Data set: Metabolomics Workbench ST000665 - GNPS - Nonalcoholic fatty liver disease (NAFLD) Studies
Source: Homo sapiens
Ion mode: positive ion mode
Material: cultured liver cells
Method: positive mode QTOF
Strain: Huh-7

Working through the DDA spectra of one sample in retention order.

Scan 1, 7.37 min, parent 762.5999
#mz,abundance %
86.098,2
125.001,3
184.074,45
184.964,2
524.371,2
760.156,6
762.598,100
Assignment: Lipid: PC 34:0 (C42H84NO8P, [M+H]+). Only the total of carbons and double bonds is known.

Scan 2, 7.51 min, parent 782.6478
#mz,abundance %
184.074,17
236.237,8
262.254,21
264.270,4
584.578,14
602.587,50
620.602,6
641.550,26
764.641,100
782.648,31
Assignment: Ion C46H88NO8+, likely [M+H]+ of C46H87NO8; structure open. Likely class: Sphingolipids. Estimated probability 0.97.

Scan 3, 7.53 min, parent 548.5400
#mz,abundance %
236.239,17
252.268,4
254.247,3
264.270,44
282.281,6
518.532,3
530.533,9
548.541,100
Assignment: The ion is C36H70NO2+. Likely class: Sphingolipids. Estimated probability 1.00.

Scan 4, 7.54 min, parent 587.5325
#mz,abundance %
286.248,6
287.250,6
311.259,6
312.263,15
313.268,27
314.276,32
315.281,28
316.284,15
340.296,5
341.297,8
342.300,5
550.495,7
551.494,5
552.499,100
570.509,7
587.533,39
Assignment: No annotation.

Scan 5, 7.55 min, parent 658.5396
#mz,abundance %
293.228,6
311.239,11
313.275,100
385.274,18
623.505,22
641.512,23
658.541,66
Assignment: DG 16:0_22:6, C41H68O5, [M+NH4]+; diacylglycerol by its class-specific fragments.

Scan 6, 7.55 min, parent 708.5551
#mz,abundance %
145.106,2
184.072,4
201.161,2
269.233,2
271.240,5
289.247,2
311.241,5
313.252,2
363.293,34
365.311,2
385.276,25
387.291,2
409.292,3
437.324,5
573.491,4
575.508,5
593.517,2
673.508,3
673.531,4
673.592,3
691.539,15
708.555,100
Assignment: The ion is C45H74NO5+. Likely class: Glycerolipids. Estimated probability 1.00.

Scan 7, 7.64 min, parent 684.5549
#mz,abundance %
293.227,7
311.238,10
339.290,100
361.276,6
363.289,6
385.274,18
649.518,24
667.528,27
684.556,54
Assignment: diacylglycerol; DG 40:7; C43H70O5; [M+NH4]+.

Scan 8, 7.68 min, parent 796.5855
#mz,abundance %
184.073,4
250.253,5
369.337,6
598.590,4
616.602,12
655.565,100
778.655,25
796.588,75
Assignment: phosphatidylethanolamine; PE 40:4; C45H82NO8P; [M+H]+.

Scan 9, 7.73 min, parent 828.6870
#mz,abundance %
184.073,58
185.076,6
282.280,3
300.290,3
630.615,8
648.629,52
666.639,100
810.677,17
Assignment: Lipid: PC O-40:2 (C48H94NO7P, [M+H]+). Only the total of carbons and double bonds is known.

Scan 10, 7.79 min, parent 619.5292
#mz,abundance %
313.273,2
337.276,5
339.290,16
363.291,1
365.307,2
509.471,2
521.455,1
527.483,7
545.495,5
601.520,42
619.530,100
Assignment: The ion is C39H71O5+. Likely class: Glycerolipids. Estimated probability 1.00.

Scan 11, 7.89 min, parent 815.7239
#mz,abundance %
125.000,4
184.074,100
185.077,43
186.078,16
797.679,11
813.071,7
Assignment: Unassigned.

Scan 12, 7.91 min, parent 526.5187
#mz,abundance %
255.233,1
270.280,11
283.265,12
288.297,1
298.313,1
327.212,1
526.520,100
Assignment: The ion is C33H68NO3+. Estimated probability 0.99.

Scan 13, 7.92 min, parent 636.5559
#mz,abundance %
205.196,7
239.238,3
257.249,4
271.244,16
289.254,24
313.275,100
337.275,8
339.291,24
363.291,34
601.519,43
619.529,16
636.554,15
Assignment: Lipid: DG 16:0_20:3 (C39H70O5, [M+NH4]+). Double-bond positions are not determined.

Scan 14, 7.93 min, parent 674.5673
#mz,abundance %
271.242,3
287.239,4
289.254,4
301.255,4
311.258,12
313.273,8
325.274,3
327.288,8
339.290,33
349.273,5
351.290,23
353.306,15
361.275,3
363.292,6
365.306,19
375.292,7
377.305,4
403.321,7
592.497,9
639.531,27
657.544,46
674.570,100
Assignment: The ion is C42H76NO5+. Likely class: Glycerolipids. Estimated probability 0.97.

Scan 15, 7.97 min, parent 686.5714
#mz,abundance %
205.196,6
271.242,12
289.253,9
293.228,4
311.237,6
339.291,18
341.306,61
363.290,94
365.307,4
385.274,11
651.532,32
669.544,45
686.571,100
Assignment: DG 40:6, C43H72O5, [M+NH4]+; diacylglycerol by its class-specific fragments.

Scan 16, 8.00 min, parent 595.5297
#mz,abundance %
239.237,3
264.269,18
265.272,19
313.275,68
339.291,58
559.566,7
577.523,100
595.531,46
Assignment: Best ion formula, uncertain: C37H71O5+.

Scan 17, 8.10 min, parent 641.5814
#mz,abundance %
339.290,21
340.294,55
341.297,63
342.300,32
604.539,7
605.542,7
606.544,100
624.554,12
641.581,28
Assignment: The ion is C38H77N2O5+. This ion alone may not settle the call. Estimated probability 0.92.

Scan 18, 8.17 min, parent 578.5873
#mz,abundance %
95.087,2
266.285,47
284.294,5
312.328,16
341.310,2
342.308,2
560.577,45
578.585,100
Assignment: The ion is C38H76NO2+. Estimated probability 1.00.

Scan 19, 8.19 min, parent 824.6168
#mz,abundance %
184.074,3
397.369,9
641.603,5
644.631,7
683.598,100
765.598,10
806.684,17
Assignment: PE 42:4, C47H86NO8P, [M+H]+; phosphatidylethanolamine by its class-specific fragments.

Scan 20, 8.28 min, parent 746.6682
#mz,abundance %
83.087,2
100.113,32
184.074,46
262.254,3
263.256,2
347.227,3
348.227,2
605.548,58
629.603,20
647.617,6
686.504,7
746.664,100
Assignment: No annotation.

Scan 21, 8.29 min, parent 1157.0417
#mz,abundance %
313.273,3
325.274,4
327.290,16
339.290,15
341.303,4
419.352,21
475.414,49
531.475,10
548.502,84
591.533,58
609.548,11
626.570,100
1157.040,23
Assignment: No confident match or formula.

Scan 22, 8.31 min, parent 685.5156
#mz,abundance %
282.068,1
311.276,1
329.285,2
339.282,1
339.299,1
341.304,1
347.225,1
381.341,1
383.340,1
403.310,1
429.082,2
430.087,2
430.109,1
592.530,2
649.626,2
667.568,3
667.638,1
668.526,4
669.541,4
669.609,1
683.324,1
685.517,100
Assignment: No confident match or formula.

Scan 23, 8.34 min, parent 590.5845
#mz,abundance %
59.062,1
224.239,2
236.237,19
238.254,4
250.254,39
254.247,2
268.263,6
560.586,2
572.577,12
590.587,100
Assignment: The ion is C39H76NO2+. Likely class: Sphingolipids. Estimated probability 0.99.

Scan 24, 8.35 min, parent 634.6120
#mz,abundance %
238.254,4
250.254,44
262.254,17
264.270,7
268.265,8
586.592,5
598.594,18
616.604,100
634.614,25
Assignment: The ion is C41H80NO3+. Estimated probability 1.00.

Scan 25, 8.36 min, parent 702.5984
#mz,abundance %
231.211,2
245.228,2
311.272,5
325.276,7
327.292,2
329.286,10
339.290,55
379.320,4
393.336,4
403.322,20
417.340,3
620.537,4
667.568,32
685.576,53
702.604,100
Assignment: Best ion formula, uncertain: C44H80NO5+.
